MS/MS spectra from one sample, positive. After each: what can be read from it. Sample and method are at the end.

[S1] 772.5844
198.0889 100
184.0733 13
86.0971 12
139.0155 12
Ion formula C43H83NO8P+; adduct and structure open. Class: Glycerophospholipids. (p = 0.99). Retention time: 14.3 min.
Assigned peaks: 86.0971 = C5H12N+; 139.0155 = C3H8O4P+; 184.0733 = C5H15NO4P+; 198.0889 = C6H17NO4P+
Possible structures for C43H83NO8P [M]+ (probability): CCCCCC=CCC=CCCCCCCCC(=O)OC(COC(=O)CCCCCCCCCCCCCCC)COP(=O)(OC)OCC[N+](C)(C)C (in silico): 16%; something else: 84%

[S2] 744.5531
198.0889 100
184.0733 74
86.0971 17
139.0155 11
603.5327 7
Ion formula C41H79NO8P+; adduct and structure open. (p = 0.97). Retention time: 14.3 min.
Assigned peaks: 86.0971 = C5H12N+; 139.0155 = C3H8O4P+; 184.0733 = C5H15NO4P+; 198.0889 = C6H17NO4P+

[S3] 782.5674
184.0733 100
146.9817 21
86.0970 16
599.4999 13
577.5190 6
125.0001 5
Ion formula C42H82NNaO8P+; adduct and structure open. Class: Glycerophospholipids. (p = 0.95). Retention time: 14.4 min.
Assigned peaks: 86.0970 = C5H12N+; 146.9817 = C2H5NaO4P+; 577.5190 = C35H70NaO4+

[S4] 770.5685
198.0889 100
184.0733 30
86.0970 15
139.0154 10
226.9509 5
Tentative composition C43H81NO8P+. Retention time: 14.4 min.
Assigned peaks: 86.0970 = C5H12N+; 139.0154 = C3H8O4P+; 184.0733 = C5H15NO4P+; 198.0889 = C6H17NO4P+

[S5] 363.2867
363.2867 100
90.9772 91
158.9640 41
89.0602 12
Not annotated. Retention time: 14.4 min.

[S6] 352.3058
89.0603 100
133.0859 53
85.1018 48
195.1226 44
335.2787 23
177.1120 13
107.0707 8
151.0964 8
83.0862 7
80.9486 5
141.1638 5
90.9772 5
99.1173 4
C18H42NO5+; most likely C18H38O5 as [M+NH4]+. No structure assigned. Class: Organooxygen compounds. (p = 0.99). Retention time: 14.4 min.
Assigned peaks: 83.0862 = C6H11+; 85.1018 = C6H13+; 99.1173 = C7H15+; 107.0707 = C4H11O3+; 141.1638 = C10H21+; 151.0964 = C6H15O4+; 195.1226 = C8H19O5+
Possible structures for C18H38O5 [M+NH4]+ (probability): 2-[2-[2-(2-decoxyethoxy)ethoxy]ethoxy]ethanol, CCCCCCCCCCOCCOCCOCCOCCO: 20%; 2-[2-[2-[2-(8-methylnonoxy)ethoxy]ethoxy]ethoxy]ethanol, CC(C)CCCCCCCOCCOCCOCCOCCO: 5%; something else: 75%

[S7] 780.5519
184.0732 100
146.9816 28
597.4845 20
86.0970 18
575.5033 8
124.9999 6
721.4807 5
Ion formula C42H80NNaO8P+; adduct and structure open. Class: Glycerophospholipids. (p = 0.99). Retention time: 14.4 min.
Assigned peaks: 86.0970 = C5H12N+; 146.9816 = C2H5NaO4P+; 575.5033 = C35H68NaO4+; 721.4807 = C39H71NaO8P+

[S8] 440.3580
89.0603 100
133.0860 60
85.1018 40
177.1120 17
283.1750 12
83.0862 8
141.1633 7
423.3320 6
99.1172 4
C22H50NO7+; most likely C22H46O7 as [M+NH4]+. No structure assigned. Class: Organooxygen compounds. (p = 0.99). Retention time: 14.5 min.
Assigned peaks: 83.0862 = C6H11+; 85.1018 = C6H13+; 89.0603 = C4H9O2+; 99.1172 = C7H15+; 133.0860 = C6H13O3+; 177.1120 = C8H17O4+; 423.3320 = C22H47O7+
Possible structures for C22H46O7 [M+NH4]+ (probability): CCCCCCCCCCOCCOCCOCCOCCOCCOCCO: 45%; CC(C)CCCCCCCOCCOCCOCCOCCOCCOCCO: 6%; something else: 49%

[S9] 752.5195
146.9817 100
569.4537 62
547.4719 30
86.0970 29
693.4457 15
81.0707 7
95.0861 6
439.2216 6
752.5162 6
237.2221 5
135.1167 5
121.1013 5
Ion formula C40H76NNaO8P+; adduct and structure open. Class: Glycerophospholipids. (p = 0.93). Retention time: 14.5 min.
Assigned peaks: 81.0707 = C6H9+; 86.0970 = C5H12N+; 95.0861 = C7H11+; 121.1013 = C9H13+; 135.1167 = C10H15+; 146.9817 = C2H5NaO4P+; 237.2221 = C16H29O+; 547.4719 = C33H64NaO4+; 752.5162 = C40H76NNaO8P+ precursor

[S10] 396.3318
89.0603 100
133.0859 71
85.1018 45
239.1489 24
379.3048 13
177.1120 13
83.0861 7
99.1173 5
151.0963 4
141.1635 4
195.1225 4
C20H46NO6+; most likely C20H42O6 as [M+NH4]+. No structure assigned. (p = 0.97). Retention time: 14.5 min.
Assigned peaks: 83.0861 = C6H11+; 85.1018 = C6H13+; 89.0603 = C4H9O2+; 99.1173 = C7H15+; 133.0859 = C6H13O3+; 141.1635 = C10H21+; 151.0963 = C6H15O4+; 177.1120 = C8H17O4+
Possible structures for C20H42O6 [M+NH4]+ (probability): 2-[2-[2-[2-(2-decoxyethoxy)ethoxy]ethoxy]ethoxy]ethanol, CCCCCCCCCCOCCOCCOCCOCCOCCO: 52%; CCCCC(C)CCCCOCCOCCOCCOCCOCCO: 6%; CCCCCCC(C)CCOCCOCCOCCOCCOCCO: 5%; CC(C)CCCCCCCOCCOCCOCCOCCOCCO: 4%; CCCCCC(C)CCCOCCOCCOCCOCCOCCO: 4%; something else: 29%

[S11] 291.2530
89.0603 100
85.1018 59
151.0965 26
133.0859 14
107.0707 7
C16H35O4+; most likely C16H34O4 as [M+H]+. No structure assigned. Class: Organooxygen compounds. (p = 1.00). Retention time: 14.5 min.
Assigned peaks: 85.1018 = C6H13+; 107.0707 = C4H11O3+; 151.0965 = C6H15O4+
Possible structures for C16H34O4 [M+H]+ (probability): 2-[2-(2-decoxyethoxy)ethoxy]ethanol, CCCCCCCCCCOCCOCCOCCO: 30%; 2-[2-[2-(8-methylnonoxy)ethoxy]ethoxy]ethanol, CC(C)CCCCCCCOCCOCCOCCO: 16%; 2-[2-[2-(7-methylnonoxy)ethoxy]ethoxy]ethanol, CCC(C)CCCCCCOCCOCCOCCO: 6%; 2-[2-[2-(3-methylnonoxy)ethoxy]ethoxy]ethanol, CCCCCCC(C)CCOCCOCCOCCO: 6%; something else: 42%

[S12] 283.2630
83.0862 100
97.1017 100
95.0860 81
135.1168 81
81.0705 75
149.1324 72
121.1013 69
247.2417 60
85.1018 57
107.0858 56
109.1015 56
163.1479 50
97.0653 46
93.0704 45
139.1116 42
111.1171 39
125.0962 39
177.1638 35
Ion formula C18H35O2+; adduct and structure open. (p = 1.00). Retention time: 14.6 min.
Assigned peaks: 81.0705 = C6H9+; 83.0862 = C6H11+; 85.1018 = C6H13+; 93.0704 = C7H9+; 95.0860 = C7H11+; 97.0653 = C6H9O+; 97.1017 = C7H13+; 107.0858 = C8H11+; 109.1015 = C8H13+; 111.1171 = C8H15+; 121.1013 = C9H13+; 125.0962 = C8H13O+; 135.1168 = C10H15+; 139.1116 = C9H15O+; 149.1324 = C11H17+

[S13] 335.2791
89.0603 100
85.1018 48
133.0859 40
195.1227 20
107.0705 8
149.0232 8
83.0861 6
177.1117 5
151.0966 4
C18H39O5+; most likely C18H38O5 as [M+H]+. No structure assigned. (p = 0.98). Retention time: 14.6 min.
Assigned peaks: 83.0861 = C6H11+; 85.1018 = C6H13+; 107.0705 = C4H11O3+; 151.0966 = C6H15O4+; 195.1227 = C8H19O5+
Possible structures for C18H38O5 [M+H]+ (probability): 2-[2-[2-(2-decoxyethoxy)ethoxy]ethoxy]ethanol, CCCCCCCCCCOCCOCCOCCOCCO: 30%; 2-[2-[2-[2-(3-methylnonoxy)ethoxy]ethoxy]ethoxy]ethanol, CCCCCCC(C)CCOCCOCCOCCOCCO: 7%; 2-[2-[2-[2-(8-methylnonoxy)ethoxy]ethoxy]ethoxy]ethanol, CC(C)CCCCCCCOCCOCCOCCOCCO: 6%; 2-[2-[2-[2-(7-methylnonoxy)ethoxy]ethoxy]ethoxy]ethanol, CCC(C)CCCCCCOCCOCCOCCOCCO: 3%; something else: 54%

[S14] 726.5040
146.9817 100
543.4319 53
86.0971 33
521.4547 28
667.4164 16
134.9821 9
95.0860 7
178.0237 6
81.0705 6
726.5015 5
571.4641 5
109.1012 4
Lipid PC 30:1 (C38H74NO8P, [M+Na]+); chains and positions are not fixed. (p = 0.96). Retention time: 14.6 min.
Assigned peaks: 81.0705 = C6H9+; 86.0971 = C5H12N+; 95.0860 = C7H11+; 109.1012 = C8H13+; 134.9821 = CH5NaO4P+; 146.9817 = C2H5NaO4P+; 521.4547 = C31H62NaO4+; 726.5015 = C38H74NNaO8P+ precursor

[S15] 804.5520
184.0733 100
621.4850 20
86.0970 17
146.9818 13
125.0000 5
Lipid PC 38:7 (C46H78NO8P, [M+H]+); chains and positions are not fixed. (p = 0.93). Retention time: 14.6 min.
Assigned peaks: 86.0970 = C5H12N+; 125.0000 = C2H6O4P+; 184.0733 = C5H15NO4P+

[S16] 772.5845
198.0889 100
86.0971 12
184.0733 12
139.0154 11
Ion formula C43H83NO8P+; adduct and structure open. (p = 0.99). Retention time: 14.6 min.
Assigned peaks: 86.0971 = C5H12N+; 139.0154 = C3H8O4P+; 184.0733 = C5H15NO4P+; 198.0889 = C6H17NO4P+
Possible structures for C43H83NO8P [M]+ (probability): CCCCCC=CCC=CCCCCCCCC(=O)OC(COC(=O)CCCCCCCCCCCCCCC)COP(=O)(OC)OCC[N+](C)(C)C (in silico): 16%; something else: 84%

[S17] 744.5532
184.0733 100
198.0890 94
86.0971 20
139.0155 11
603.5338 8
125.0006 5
Ion formula C41H79NO8P+; adduct and structure open. (p = 0.97). Retention time: 14.6 min.
Assigned peaks: 86.0971 = C5H12N+; 125.0006 = C2H6O4P+; 139.0155 = C3H8O4P+; 184.0733 = C5H15NO4P+; 198.0890 = C6H17NO4P+

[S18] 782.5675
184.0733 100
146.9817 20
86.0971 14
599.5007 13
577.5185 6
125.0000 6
Ion formula C42H82NNaO8P+; adduct and structure open. Class: Glycerophospholipids. (p = 0.95). Retention time: 14.7 min.
Assigned peaks: 86.0971 = C5H12N+; 146.9817 = C2H5NaO4P+; 577.5185 = C35H70NaO4+

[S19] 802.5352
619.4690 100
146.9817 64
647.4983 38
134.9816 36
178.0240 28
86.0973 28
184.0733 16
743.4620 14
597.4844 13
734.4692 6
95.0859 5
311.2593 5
Lipid PC 36:5 (C44H78NO8P, [M+Na]+); chains and positions are not fixed. This ion alone may not settle the call. (p = 0.91). Retention time: 14.7 min.
Assigned peaks: 86.0973 = C5H12N+; 95.0859 = C7H11+; 134.9816 = CH5NaO4P+; 146.9817 = C2H5NaO4P+; 178.0240 = C3H10NNaO4P+; 311.2593 = C19H35O3+; 619.4690 = C32H69NaO7P+

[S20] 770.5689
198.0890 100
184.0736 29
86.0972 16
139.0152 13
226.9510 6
Tentative composition C43H81NO8P+. Retention time: 14.7 min.
Assigned peaks: 86.0972 = C5H12N+; 139.0152 = C3H8O4P+; 184.0736 = C5H15NO4P+; 198.0890 = C6H17NO4P+

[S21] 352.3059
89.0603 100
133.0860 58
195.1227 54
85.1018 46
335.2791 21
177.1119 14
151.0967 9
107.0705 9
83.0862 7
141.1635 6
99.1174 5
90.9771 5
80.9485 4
C18H42NO5+; most likely C18H38O5 as [M+NH4]+. No structure assigned. (p = 0.99). Retention time: 14.7 min.
Assigned peaks: 83.0862 = C6H11+; 85.1018 = C6H13+; 99.1174 = C7H15+; 107.0705 = C4H11O3+; 141.1635 = C10H21+; 151.0967 = C6H15O4+; 195.1227 = C8H19O5+
Possible structures for C18H38O5 [M+NH4]+ (probability): 2-[2-[2-(2-decoxyethoxy)ethoxy]ethoxy]ethanol, CCCCCCCCCCOCCOCCOCCOCCO: 20%; 2-[2-[2-[2-(8-methylnonoxy)ethoxy]ethoxy]ethoxy]ethanol, CC(C)CCCCCCCOCCOCCOCCOCCO: 5%; something else: 75%

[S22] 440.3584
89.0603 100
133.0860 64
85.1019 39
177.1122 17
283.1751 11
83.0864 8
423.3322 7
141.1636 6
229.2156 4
C22H50NO7+; most likely C22H46O7 as [M+NH4]+. No structure assigned. Class: Organooxygen compounds. (p = 0.99). Retention time: 14.7 min.
Assigned peaks: 83.0864 = C6H11+; 85.1019 = C6H13+; 89.0603 = C4H9O2+; 133.0860 = C6H13O3+; 141.1636 = C10H21+; 177.1122 = C8H17O4+; 423.3322 = C22H47O7+
Possible structures for C22H46O7 [M+NH4]+ (probability): CCCCCCCCCCOCCOCCOCCOCCOCCOCCO: 45%; CC(C)CCCCCCCOCCOCCOCCOCCOCCOCCO: 6%; something else: 49%

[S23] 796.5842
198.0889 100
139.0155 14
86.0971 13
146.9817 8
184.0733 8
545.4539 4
Tentative composition C45H83NO8P+. Retention time: 14.8 min.
Assigned peaks: 86.0971 = C5H12N+; 139.0155 = C3H8O4P+; 184.0733 = C5H15NO4P+; 198.0889 = C6H17NO4P+

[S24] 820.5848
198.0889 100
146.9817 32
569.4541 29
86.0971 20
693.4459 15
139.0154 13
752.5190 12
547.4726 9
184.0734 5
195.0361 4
Tentative composition C47H83NO8P+. Retention time: 14.8 min.
Assigned peaks: 86.0971 = C5H12N+; 139.0154 = C3H8O4P+; 184.0734 = C5H15NO4P+; 198.0889 = C6H17NO4P+; 547.4726 = C35H63O4+; 752.5190 = C46H73O6P+•

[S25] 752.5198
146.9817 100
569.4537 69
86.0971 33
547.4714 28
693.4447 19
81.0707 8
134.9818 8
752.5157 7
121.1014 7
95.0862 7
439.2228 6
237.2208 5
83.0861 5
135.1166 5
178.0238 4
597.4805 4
Ion formula C40H76NNaO8P+; adduct and structure open. Class: Glycerophospholipids. (p = 0.93). Retention time: 14.8 min.
Assigned peaks: 81.0707 = C6H9+; 83.0861 = C6H11+; 86.0971 = C5H12N+; 95.0862 = C7H11+; 121.1014 = C9H13+; 134.9818 = CH5NaO4P+; 135.1166 = C10H15+; 146.9817 = C2H5NaO4P+; 178.0238 = C3H10NNaO4P+; 237.2208 = C14H30NaO+; 439.2228 = C21H37NaO6P+; 547.4714 = C33H64NaO4+; 752.5157 = C40H76NNaO8P+ precursor

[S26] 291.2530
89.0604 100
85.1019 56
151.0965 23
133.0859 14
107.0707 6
C16H35O4+; most likely C16H34O4 as [M+H]+. No structure assigned. Class: Organooxygen compounds. (p = 1.00). Retention time: 14.8 min.
Assigned peaks: 85.1019 = C6H13+; 107.0707 = C4H11O3+; 151.0965 = C6H15O4+
Possible structures for C16H34O4 [M+H]+ (probability): 2-[2-(2-decoxyethoxy)ethoxy]ethanol, CCCCCCCCCCOCCOCCOCCO: 30%; 2-[2-[2-(8-methylnonoxy)ethoxy]ethoxy]ethanol, CC(C)CCCCCCCOCCOCCOCCO: 16%; 2-[2-[2-(7-methylnonoxy)ethoxy]ethoxy]ethanol, CCC(C)CCCCCCOCCOCCOCCO: 6%; 2-[2-[2-(3-methylnonoxy)ethoxy]ethoxy]ethanol, CCCCCCC(C)CCOCCOCCOCCO: 6%; something else: 42%

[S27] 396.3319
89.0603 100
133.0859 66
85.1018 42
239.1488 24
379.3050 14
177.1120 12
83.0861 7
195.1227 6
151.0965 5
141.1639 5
C20H46NO6+; most likely C20H42O6 as [M+NH4]+. No structure assigned. Class: Organooxygen compounds. (p = 0.97). Retention time: 14.8 min.
Assigned peaks: 83.0861 = C6H11+; 85.1018 = C6H13+; 89.0603 = C4H9O2+; 133.0859 = C6H13O3+; 141.1639 = C10H21+; 151.0965 = C6H15O4+; 177.1120 = C8H17O4+; 195.1227 = C8H19O5+
Possible structures for C20H42O6 [M+NH4]+ (probability): 2-[2-[2-[2-(2-decoxyethoxy)ethoxy]ethoxy]ethoxy]ethanol, CCCCCCCCCCOCCOCCOCCOCCOCCO: 52%; CCCCC(C)CCCCOCCOCCOCCOCCOCCO: 6%; CCCCCCC(C)CCOCCOCCOCCOCCOCCO: 5%; CC(C)CCCCCCCOCCOCCOCCOCCOCCO: 4%; CCCCCC(C)CCCOCCOCCOCCOCCOCCO: 4%; something else: 29%

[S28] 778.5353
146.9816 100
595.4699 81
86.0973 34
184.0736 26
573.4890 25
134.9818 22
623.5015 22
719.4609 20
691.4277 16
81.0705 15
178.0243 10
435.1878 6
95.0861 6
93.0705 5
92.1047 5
C42H78NNaO8P+; most likely C42H78NO8P as [M+Na]+. No structure assigned. Class: Glycerophospholipids. (p = 0.93). Retention time: 14.8 min.
Assigned peaks: 81.0705 = C6H9+; 86.0973 = C5H12N+; 93.0705 = C7H9+; 95.0861 = C7H11+; 134.9818 = CH5NaO4P+; 146.9816 = C2H5NaO4P+; 178.0243 = C3H10NNaO4P+; 595.4699 = C37H64NaO4+

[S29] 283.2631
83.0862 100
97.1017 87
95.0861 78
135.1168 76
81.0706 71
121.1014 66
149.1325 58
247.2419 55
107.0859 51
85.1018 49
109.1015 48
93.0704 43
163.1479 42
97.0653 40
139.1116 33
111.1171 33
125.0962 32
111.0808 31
Ion formula C18H35O2+; adduct and structure open. (p = 1.00). Retention time: 14.9 min.
Assigned peaks: 81.0706 = C6H9+; 83.0862 = C6H11+; 85.1018 = C6H13+; 93.0704 = C7H9+; 95.0861 = C7H11+; 97.0653 = C6H9O+; 97.1017 = C7H13+; 107.0859 = C8H11+; 109.1015 = C8H13+; 111.0808 = C7H11O+; 111.1171 = C8H15+; 121.1014 = C9H13+; 125.0962 = C8H13O+; 135.1168 = C10H15+; 139.1116 = C9H15O+; 149.1325 = C11H17+

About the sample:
Organism or sample type: Homo sapiens
Acquired on: Exactive (Thermo Scientific)
Sample metadata: extract: chloroform/methanol; strain: HepG2; treatment: palmitate; material: hepatoma cells
Dataset: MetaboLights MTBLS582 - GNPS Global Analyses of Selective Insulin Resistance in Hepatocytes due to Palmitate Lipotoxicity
